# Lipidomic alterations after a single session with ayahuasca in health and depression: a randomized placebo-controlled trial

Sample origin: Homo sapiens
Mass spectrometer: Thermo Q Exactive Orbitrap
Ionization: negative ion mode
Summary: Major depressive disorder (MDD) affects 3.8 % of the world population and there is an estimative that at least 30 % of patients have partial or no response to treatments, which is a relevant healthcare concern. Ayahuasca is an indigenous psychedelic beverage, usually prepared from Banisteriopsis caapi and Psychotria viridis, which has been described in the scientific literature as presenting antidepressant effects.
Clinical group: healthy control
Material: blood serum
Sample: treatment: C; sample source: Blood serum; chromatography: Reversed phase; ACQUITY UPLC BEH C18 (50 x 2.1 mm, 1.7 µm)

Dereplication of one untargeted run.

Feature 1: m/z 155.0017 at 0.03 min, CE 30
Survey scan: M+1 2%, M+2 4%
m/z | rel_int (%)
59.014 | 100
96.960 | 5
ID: C3H7O5S- fits the precursor and fragments; [M-H]- of C3H8O5S. Structure not assigned.
Peak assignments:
- 59.014 C2H3O2- (CH4O3S lost)
- 96.960 HO4S- (C3H6O lost)

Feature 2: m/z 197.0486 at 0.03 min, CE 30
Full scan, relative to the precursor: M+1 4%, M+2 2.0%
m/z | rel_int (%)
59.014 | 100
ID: C6H13O5S- fits the precursor and fragments; [M-H]- of C6H14O5S. Structure not assigned.
Peak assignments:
- 59.014 C2H3O2- (C4H10O3S lost)

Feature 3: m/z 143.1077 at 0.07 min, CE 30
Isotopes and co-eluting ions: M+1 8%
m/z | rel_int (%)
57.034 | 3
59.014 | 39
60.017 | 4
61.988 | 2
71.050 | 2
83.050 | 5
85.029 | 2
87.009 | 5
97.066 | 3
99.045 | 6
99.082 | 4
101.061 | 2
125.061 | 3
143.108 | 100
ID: C8H15O2-; most likely C8H16O2 as [M-H]-. No structure assigned. Class: Fatty Acyls.
Structure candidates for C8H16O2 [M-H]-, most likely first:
- octanoate, CCCCCCCC(=O)O: 0.20
- Valproic acid, CCCC(CCC)C(=O)O: 0.13
- 2-Ethylhexanoic acid, CCCCC(CC)C(=O)O: 0.07
- 6-Methylheptanoic acid, CC(C)CCCCC(=O)O: 0.03
- something else: 0.57
Peak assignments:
- 57.034 C3H5O- (C5H10O lost)
- 59.014 C2H3O2- (C6H12 lost)
- 71.050 C4H7O- (C4H8O lost)
- 83.050 C5H7O- (C3H8O lost)
- 85.029 C4H5O2- (C4H10 lost)
- 97.066 C6H9O- (C2H6O lost)
- 99.045 C5H7O2- (C3H8 lost)
- 99.082 C6H11O- (C2H4O lost)
- 101.061 C5H9O2- (C3H6 lost)
- 143.108 C8H15O2- precursor
